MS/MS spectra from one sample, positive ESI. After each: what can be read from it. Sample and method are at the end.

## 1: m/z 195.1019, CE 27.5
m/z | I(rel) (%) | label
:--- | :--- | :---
195.1015 | 10 | precursor
180.0935 | 5 | 
177.1641 | 5 | 
177.0548 | 13 | 
167.0705 | 7 | C9H11O3+
165.0698 | 8 | 
163.0756 | 32 | C10H11O2+
154.0625 | 100 | C8H10O3+•
151.0758 | 6 | C9H11O2+
145.0285 | 10 | 
139.0391 | 29 | C7H7O3+
135.1169 | 4 | 
135.0806 | 24 | C9H11O+
131.0492 | 4 | C9H7O+
121.1014 | 7 | C9H13+
117.0339 | 6 | C8H5O+
115.0546 | 5 | C9H7+
111.0445 | 7 | C6H7O2+
109.1016 | 5 | C8H13+
107.0860 | 9 | C8H11+
107.0496 | 41 | C7H7O+
105.0704 | 14 | C8H9+
103.0547 | 27 | C8H7+
95.0861 | 8 | C7H11+
95.0498 | 5 | C6H7O+
93.0705 | 7 | C7H9+
93.0341 | 7 | C6H5O+
91.0549 | 9 | C7H7+
89.0392 | 4 | C7H5+
81.0706 | 9 | C6H9+
79.0550 | 11 | C6H7+
69.0707 | 6 | C5H9+
67.0550 | 5 | C5H7+
65.0394 | 6 | C5H5+
Result: Ion C11H15O3+, likely [M+H]+ of C11H14O3; structure open. Estimated probability 0.96.
Possible structures for C11H14O3 [M+H]+ (probability): Methoxyeugenol, C=CCc1cc(OC)c(O)c(OC)c1: 49%; not listed: 51%

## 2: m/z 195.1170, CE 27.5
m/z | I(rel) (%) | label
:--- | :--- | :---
195.1172 | 100 | precursor
193.1017 | 3 | 
180.0936 | 60 | C14H12+•
179.0857 | 14 | C14H11+
178.0778 | 4 | 
167.0860 | 11 | C13H11+
166.0776 | 3 | 
165.0702 | 66 | C13H9+
155.0857 | 4 | C12H11+
153.0701 | 5 | C12H9+
Result: Ion formula C15H15+; adduct and structure open. Estimated probability 1.00.

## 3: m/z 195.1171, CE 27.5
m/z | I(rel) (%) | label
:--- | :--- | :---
195.1171 | 100 | precursor
180.0935 | 63 | C14H12+•
179.0858 | 13 | C14H11+
178.0778 | 3 | 
177.1644 | 4 | 
177.0550 | 14 | 
167.0856 | 12 | C13H11+
166.0778 | 5 | 
165.0701 | 69 | C13H9+
163.0395 | 4 | 
155.0853 | 5 | C12H11+
153.0700 | 6 | C12H9+
149.0600 | 4 | 
145.0287 | 10 | 
135.1171 | 5 | 
135.0806 | 5 | 
135.0444 | 3 | 
121.1016 | 6 | 
117.0340 | 7 | 
107.0861 | 6 | C8H11+
107.0496 | 9 | 
105.0704 | 3 | C8H9+
95.0861 | 7 | C7H11+
93.0705 | 7 | C7H9+
91.0549 | 3 | C7H7+
89.0391 | 3 | C7H5+
81.0706 | 8 | C6H9+
79.0550 | 5 | C6H7+
69.0707 | 5 | C5H9+
67.0550 | 3 | C5H7+
55.0552 | 3 | C4H7+
Result: Ion formula C15H15+; adduct and structure open. Estimated probability 1.00.

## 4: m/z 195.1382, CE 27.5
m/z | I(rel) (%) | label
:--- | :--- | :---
195.1381 | 100 | precursor
180.0937 | 8 | 
177.1276 | 58 | C12H17O+
177.0547 | 9 | 
165.0700 | 7 | 
159.1170 | 29 | C12H15+
149.1327 | 19 | C11H17+
145.0283 | 8 | 
137.0963 | 64 | C9H13O+
135.1171 | 44 | C10H15+
135.0806 | 8 | C9H11O+
133.1015 | 12 | C10H13+
121.1016 | 8 | C9H13+
121.0651 | 27 | C8H9O+
119.0859 | 27 | C9H11+
117.0705 | 7 | C9H9+
117.0338 | 5 | 
109.1017 | 8 | C8H13+
109.0654 | 11 | C7H9O+
107.0860 | 24 | C8H11+
107.0497 | 12 | C7H7O+
105.0704 | 7 | C8H9+
99.0446 | 5 | C5H7O2+
97.0653 | 8 | C6H9O+
95.0861 | 16 | C7H11+
95.0497 | 5 | C6H7O+
93.0705 | 31 | C7H9+
91.0548 | 14 | C7H7+
85.0654 | 15 | C5H9O+
83.0499 | 14 | C5H7O+
81.0706 | 19 | C6H9+
79.0550 | 7 | C6H7+
71.0500 | 7 | C4H7O+
69.0708 | 5 | C5H9+
67.0551 | 10 | C5H7+
55.0551 | 5 | C4H7+
Result: Ion formula C12H19O2+; adduct and structure open. Estimated probability 1.00.

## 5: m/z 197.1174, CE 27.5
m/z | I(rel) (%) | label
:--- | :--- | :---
197.1172 | 59 | precursor
182.1094 | 10 | 
179.1069 | 100 | C11H15O2+
173.9851 | 5 | 
169.1013 | 14 | 
167.0854 | 7 | 
161.0963 | 32 | C11H13O+
155.9745 | 6 | 
155.0857 | 20 | 
151.1118 | 5 | C10H15O+
150.9693 | 9 | 
141.0696 | 5 | 
137.0962 | 6 | C9H13O+
135.1172 | 58 | C10H15+
133.1014 | 67 | C10H13+
132.9586 | 9 | 
121.0653 | 7 | C8H9O+
119.0860 | 11 | C9H11+
109.1019 | 7 | C8H13+
109.0653 | 6 | C7H9O+
107.0861 | 69 | C8H11+
105.0705 | 37 | C8H9+
95.0861 | 5 | C7H11+
95.0498 | 9 | C6H7O+
93.0706 | 24 | C7H9+
91.0549 | 21 | C7H7+
81.0705 | 7 | C6H9+
79.0549 | 9 | C6H7+
67.0549 | 5 | 
Result: Neutral formula C11H16O3 ([M+H]+); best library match Loliolide, SMILES CC1(C)CC(O)CC2(C)OC(=O)C=C12.

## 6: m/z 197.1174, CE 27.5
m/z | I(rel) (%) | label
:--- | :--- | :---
197.1175 | 57 | precursor
182.1098 | 6 | 
179.1069 | 100 | C11H15O2+
169.1014 | 8 | 
161.0964 | 34 | C11H13O+
155.0856 | 10 | 
151.1118 | 7 | C10H15O+
137.0964 | 5 | C9H13O+
135.1171 | 51 | C10H15+
133.1014 | 72 | C10H13+
123.0443 | 4 | C7H7O2+
121.0654 | 6 | C8H9O+
119.0860 | 8 | C9H11+
109.1016 | 7 | C8H13+
109.0653 | 4 | C7H9O+
107.0861 | 63 | C8H11+
105.0704 | 29 | C8H9+
95.0860 | 5 | C7H11+
95.0497 | 8 | C6H7O+
93.0705 | 22 | C7H9+
91.0549 | 21 | C7H7+
81.0705 | 8 | C6H9+
79.0552 | 7 | C6H7+
67.0552 | 6 | 
Result: Loliolide, C11H16O3, [M+H]+, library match (level 2). SMILES CC1(C)CC(O)CC2(C)OC(=O)C=C12.

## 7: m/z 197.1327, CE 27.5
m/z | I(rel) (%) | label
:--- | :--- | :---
197.1327 | 100 | precursor
182.1092 | 48 | C14H14+•
181.1013 | 3 | C14H13+
169.1013 | 47 | C13H13+
168.0937 | 8 | C13H12+•
167.0857 | 26 | C13H11+
157.1018 | 2 | C12H13+
156.0936 | 13 | C12H12+•
155.0856 | 60 | C12H11+
154.0778 | 7 | C12H10+•
153.0699 | 7 | C12H9+
143.0858 | 5 | C11H11+
142.0782 | 3 | 
141.0699 | 7 | C11H9+
129.0701 | 4 | C10H9+
105.0704 | 9 | C8H9+
55.0551 | 4 | C4H7+
Result: Ion formula C15H17+; adduct and structure open. Estimated probability 1.00.

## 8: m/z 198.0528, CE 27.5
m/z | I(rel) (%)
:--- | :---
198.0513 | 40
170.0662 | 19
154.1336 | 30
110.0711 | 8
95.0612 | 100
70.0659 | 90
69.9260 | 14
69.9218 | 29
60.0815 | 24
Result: Unknown.

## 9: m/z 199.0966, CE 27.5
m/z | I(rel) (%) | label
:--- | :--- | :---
181.0860 | 100 | C10H13O3+
166.0625 | 24 | C9H10O3+•
157.1010 | 5 | 
151.0394 | 5 | C8H7O3+
149.0598 | 9 | C9H9O2+
148.0523 | 4 | 
143.0860 | 5 | 
121.0651 | 35 | C8H9O+
120.0572 | 5 | 
119.0494 | 5 | C8H7O+
116.9720 | 5 | 
103.0546 | 18 | C8H7+
95.0498 | 7 | C6H7O+
93.0705 | 25 | C7H9+
91.0548 | 37 | C7H7+
53.0394 | 5 | C4H5+
Result: Ion C10H15O4+, likely [M+H]+ of C10H14O4; structure open. Estimated probability 0.96.

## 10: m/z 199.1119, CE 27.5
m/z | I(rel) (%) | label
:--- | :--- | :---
199.1119 | 100 | precursor
184.0885 | 54 | C13H12O+•
183.0806 | 10 | C13H11O+
181.1016 | 3 | C14H13+
171.1172 | 6 | C13H15+
171.0807 | 11 | C12H11O+
169.0650 | 25 | C12H9O+
166.0779 | 6 | C13H10+•
165.0702 | 8 | C13H9+
160.0887 | 2 | 
159.0806 | 5 | C11H11O+
158.0728 | 5 | 
157.1015 | 5 | C12H13+
156.0935 | 13 | C12H12+•
155.0857 | 5 | C12H11+
153.0699 | 3 | C12H9+
145.0650 | 3 | C10H9O+
143.0857 | 11 | C11H11+
142.0780 | 5 | 
141.0700 | 10 | C11H9+
129.0703 | 6 | C10H9+
128.0622 | 7 | C10H8+•
91.0550 | 2 | C7H7+
Result: Ion formula C14H15O+; adduct and structure open. Estimated probability 1.00.

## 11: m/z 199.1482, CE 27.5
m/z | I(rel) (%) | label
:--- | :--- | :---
199.1484 | 100 | precursor
184.1249 | 6 | C14H16+•
171.1171 | 20 | C13H15+
170.1095 | 4 | 
169.1019 | 5 | C13H13+
157.1014 | 59 | C12H13+
156.0936 | 7 | C12H12+•
155.0855 | 5 | C12H11+
145.1015 | 4 | C11H13+
144.0939 | 3 | 
143.0857 | 56 | C11H11+
142.0779 | 20 | C11H10+•
141.0698 | 4 | C11H9+
131.0858 | 7 | C10H11+
129.0701 | 15 | C10H9+
128.0623 | 12 | C10H8+•
119.0859 | 10 | C9H11+
107.0859 | 5 | C8H11+
105.0704 | 27 | C8H9+
93.0705 | 6 | C7H9+
91.0548 | 7 | C7H7+
81.0705 | 5 | C6H9+
79.0549 | 5 | C6H7+
74.0973 | 5 | 
69.0707 | 4 | C5H9+
55.0551 | 4 | C4H7+
Result: Ion formula C15H19+; adduct and structure open. Estimated probability 1.00.

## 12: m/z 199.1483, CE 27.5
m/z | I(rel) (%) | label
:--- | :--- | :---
199.1484 | 100 | precursor
184.1249 | 7 | C14H16+•
171.1170 | 16 | C13H15+
170.1090 | 4 | 
169.1012 | 5 | C13H13+
158.1087 | 3 | 
157.1014 | 60 | C12H13+
156.0934 | 5 | 
155.0856 | 5 | C12H11+
145.1013 | 4 | C11H13+
143.0857 | 60 | C11H11+
142.0779 | 21 | C11H10+•
141.0699 | 4 | C11H9+
131.0859 | 8 | C10H11+
129.0704 | 12 | C10H9+
128.0623 | 12 | C10H8+•
119.0860 | 9 | C9H11+
107.0861 | 7 | C8H11+
105.0704 | 33 | C8H9+
93.0706 | 5 | C7H9+
91.0549 | 7 | C7H7+
81.0706 | 6 | C6H9+
79.0549 | 5 | C6H7+
69.0706 | 4 | C5H9+
55.0552 | 4 | C4H7+
Result: Ion formula C15H19+; adduct and structure open. Estimated probability 1.00.

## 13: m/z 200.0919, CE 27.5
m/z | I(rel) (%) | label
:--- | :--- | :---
200.0921 | 70 | precursor
182.1167 | 9 | 
182.0813 | 62 | C9H12NO3+
182.0459 | 9 | 
177.0069 | 9 | 
164.0707 | 13 | C9H10NO2+
154.0864 | 70 | C8H12NO2+
146.9968 | 7 | 
140.0707 | 100 | C7H10NO2+
139.0754 | 6 | C8H11O2+
138.0913 | 7 | C8H12NO+
137.0599 | 25 | C8H9O2+
136.0759 | 78 | C8H10NO+
134.9967 | 28 | 
128.9861 | 7 | 
122.0604 | 77 | C7H8NO+
118.9677 | 7 | 
116.9863 | 32 | 
112.0761 | 8 | C6H10NO+
110.0605 | 16 | C6H8NO+
108.0813 | 29 | C7H10N+
108.0448 | 6 | C6H6NO+
98.9759 | 36 | 
97.0291 | 8 | C5H5O2+
95.0499 | 9 | C6H7O+
94.0657 | 28 | C6H8N+
93.0705 | 6 | C7H9+
91.0549 | 12 | C7H7+
84.0814 | 8 | C5H10N+
80.0501 | 6 | C5H6N+
73.0292 | 6 | C3H5O2+
70.0659 | 10 | C4H8N+
69.0707 | 16 | C5H9+
69.0344 | 14 | C4H5O+
67.0552 | 12 | C5H7+
56.9657 | 15 | 
Result: Ion formula C9H14NO4+; adduct and structure open. Estimated probability 1.00.

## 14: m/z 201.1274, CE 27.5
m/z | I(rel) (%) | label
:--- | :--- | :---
201.1276 | 100 | precursor
183.1170 | 24 | C14H15+
183.0806 | 9 | 
173.1326 | 28 | C13H17+
173.0964 | 35 | C12H13O+
168.0936 | 12 | C13H12+•
159.1170 | 28 | C12H15+
159.0807 | 19 | C11H11O+
158.0728 | 10 | 
157.1014 | 30 | C12H13+
155.0856 | 78 | C12H11+
153.0699 | 14 | C12H9+
147.0806 | 7 | C10H11O+
145.1013 | 72 | C11H13+
145.0649 | 19 | C10H9O+
143.0857 | 18 | C11H11+
142.0779 | 27 | C11H10+•
141.0699 | 11 | C11H9+
131.0857 | 60 | C10H11+
130.0781 | 16 | C10H10+•
129.0701 | 37 | C10H9+
128.0622 | 11 | C10H8+•
121.0652 | 9 | C8H9O+
119.0859 | 48 | C9H11+
117.0702 | 40 | C9H9+
115.0547 | 12 | C9H7+
107.0860 | 8 | C8H11+
105.0703 | 60 | C8H9+
105.0340 | 15 | 
95.0862 | 6 | C7H11+
95.0497 | 5 | C6H7O+
93.0704 | 19 | C7H9+
91.0548 | 38 | C7H7+
81.0706 | 18 | C6H9+
79.0550 | 16 | C6H7+
67.0550 | 12 | C5H7+
Result: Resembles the [M+H-H2O]+ spectrum of 8a-methyl-3,5-dimethylidene-dodecahydronaphtho[2,3-b]furan-2-one (C=C1C(=O)OC2CC3(C)CCCC(=C)C3CC12, m/z 215.1430); the precursor differs by -CH2. (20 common, 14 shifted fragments) Ion formula C14H17O+. Treat the relationship as a lead only.

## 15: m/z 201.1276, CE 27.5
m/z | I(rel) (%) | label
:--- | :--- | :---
201.1276 | 100 | precursor
186.1042 | 9 | 
183.1171 | 14 | C14H15+
173.1327 | 29 | C13H17+
173.0965 | 21 | C12H13O+
172.0885 | 17 | 
168.0934 | 10 | C13H12+•
159.1170 | 49 | C12H15+
159.0807 | 39 | C11H11O+
158.1093 | 7 | 
157.1015 | 18 | C12H13+
155.0856 | 13 | C12H11+
145.1013 | 71 | C11H13+
145.0648 | 11 | C10H9O+
144.0938 | 8 | 
143.0857 | 17 | C11H11+
142.0779 | 15 | C11H10+•
141.0700 | 6 | C11H9+
133.1015 | 7 | C10H13+
131.0858 | 56 | C10H11+
130.0780 | 7 | 
129.0704 | 12 | C10H9+
121.0651 | 28 | C8H9O+
119.0860 | 19 | C9H11+
117.0704 | 26 | C9H9+
109.0654 | 6 | C7H9O+
107.0861 | 14 | C8H11+
105.0704 | 43 | C8H9+
95.0861 | 8 | C7H11+
95.0498 | 7 | C6H7O+
93.0705 | 23 | C7H9+
91.0549 | 23 | C7H7+
81.0706 | 18 | C6H9+
79.0550 | 11 | C6H7+
67.0552 | 11 | C5H7+
55.0552 | 6 | C4H7+
Result: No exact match. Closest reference: 8a-methyl-3,5-dimethylidene-dodecahydronaphtho[2,3-b]furan-2-one, C=C1C(=O)OC2CC3(C)CCCC(=C)C3CC12 ([M+H-H2O]+ 215.1430), shifted by -14.0157 (-CH2). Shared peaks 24, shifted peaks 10. Ion formula C14H17O+. The link is tentative.

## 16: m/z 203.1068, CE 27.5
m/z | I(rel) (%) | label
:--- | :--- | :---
203.1068 | 100 | precursor
188.0834 | 42 | C12H12O2+•
175.0756 | 40 | C11H11O2+
174.0678 | 39 | C11H10O2+•
173.0601 | 11 | C11H9O2+
172.0888 | 5 | 
171.0806 | 66 | C12H11O+
161.1326 | 5 | 
161.0961 | 4 | C11H13O+
160.0521 | 14 | C10H8O2+•
159.0445 | 9 | C10H7O2+
157.1018 | 6 | C12H13+
155.0611 | 5 | 
147.1170 | 20 | C11H15+
145.1014 | 8 | C11H13+
145.0648 | 13 | C10H9O+
143.0857 | 78 | C11H11+
142.0779 | 5 | 
141.0699 | 5 | C11H9+
133.1015 | 12 | C10H13+
131.0861 | 5 | C10H11+
131.0493 | 5 | C9H7O+
129.0704 | 7 | C10H9+
128.0623 | 69 | C10H8+•
121.1013 | 4 | C9H13+
119.0859 | 15 | C9H11+
117.0702 | 6 | C9H9+
115.0546 | 12 | C9H7+
109.1017 | 5 | 
107.0859 | 7 | C8H11+
105.0704 | 19 | C8H9+
95.0862 | 11 | C7H11+
93.0705 | 5 | C7H9+
91.0547 | 8 | C7H7+
81.0707 | 8 | C6H9+
79.0549 | 7 | C6H7+
Result: Ion formula C13H15O2+; adduct and structure open. Estimated probability 1.00.

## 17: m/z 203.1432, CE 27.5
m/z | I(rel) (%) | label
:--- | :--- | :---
203.1434 | 100 | precursor
185.1328 | 52 | C14H17+
175.1486 | 11 | C13H19+
175.1120 | 8 | C12H15O+
170.1094 | 7 | 
161.1327 | 33 | C12H17+
161.0964 | 16 | C11H13O+
159.1172 | 25 | C12H15+
157.1014 | 34 | C12H13+
147.1170 | 79 | C11H15+
147.0806 | 14 | C10H11O+
145.1013 | 77 | C11H13+
143.0857 | 42 | C11H11+
142.0779 | 15 | C11H10+•
133.1015 | 45 | C10H13+
131.0858 | 28 | C10H11+
130.0781 | 7 | 
129.0702 | 20 | C10H9+
128.0623 | 18 | C10H8+•
123.0808 | 7 | C8H11O+
121.1016 | 14 | C9H13+
119.0859 | 78 | C9H11+
117.0703 | 21 | C9H9+
115.0546 | 7 | 
109.1016 | 16 | 
109.0653 | 11 | C7H9O+
107.0861 | 28 | C8H11+
105.0704 | 96 | C8H9+
95.0862 | 39 | C7H11+
93.0705 | 24 | C7H9+
91.0549 | 33 | C7H7+
81.0706 | 33 | C6H9+
79.0550 | 14 | C6H7+
69.0707 | 12 | C5H9+
67.0551 | 15 | C5H7+
55.0552 | 10 | C4H7+
Result: Level 3: related to the [M+H-H2O]+ ion of 8a-methyl-3,5-dimethylidene-dodecahydronaphtho[2,3-b]furan-2-one, C=C1C(=O)OC2CC3(C)CCCC(=C)C3CC12, with -C (-12.0000 Da). 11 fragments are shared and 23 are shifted. Ion formula C14H19O+. The scaffold is a hypothesis.

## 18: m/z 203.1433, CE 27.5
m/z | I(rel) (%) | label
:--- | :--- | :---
203.1434 | 72 | precursor
185.1327 | 40 | C14H17+
185.0964 | 12 | 
175.1481 | 8 | C13H19+
175.1121 | 8 | C12H15O+
170.1094 | 9 | 
161.1327 | 33 | C12H17+
161.0964 | 24 | C11H13O+
159.1169 | 29 | C12H15+
159.0806 | 15 | C11H11O+
157.1013 | 43 | C12H13+
147.1170 | 77 | C11H15+
147.0808 | 9 | C10H11O+
145.1013 | 46 | C11H13+
145.0648 | 7 | C10H9O+
143.0858 | 24 | C11H11+
142.0779 | 22 | C11H10+•
133.1014 | 100 | C10H13+
131.0857 | 26 | C10H11+
129.0703 | 15 | C10H9+
128.0623 | 8 | 
123.1172 | 6 | 
121.1014 | 16 | C9H13+
119.0859 | 80 | C9H11+
117.0702 | 17 | C9H9+
109.1016 | 28 | 
107.0860 | 21 | C8H11+
105.0704 | 84 | C8H9+
95.0861 | 41 | C7H11+
93.0704 | 21 | C7H9+
91.0549 | 33 | C7H7+
81.0706 | 27 | C6H9+
79.0550 | 14 | C6H7+
69.0707 | 12 | C5H9+
67.0552 | 16 | C5H7+
55.0551 | 12 | C4H7+
Result: Level 3: related to the [M+H-H2O]+ ion of 8a-methyl-3,5-dimethylidene-dodecahydronaphtho[2,3-b]furan-2-one, C=C1C(=O)OC2CC3(C)CCCC(=C)C3CC12, with -C (-12.0000 Da). 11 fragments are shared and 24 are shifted. That gives C14H19O+. Treat the relationship as a lead only.

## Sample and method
Study organism: Laurus nobilis
Acquired on: Q Exactive
Dataset: Reference metabolome of Laurus nobilis, several tissues, redundant spectra removed
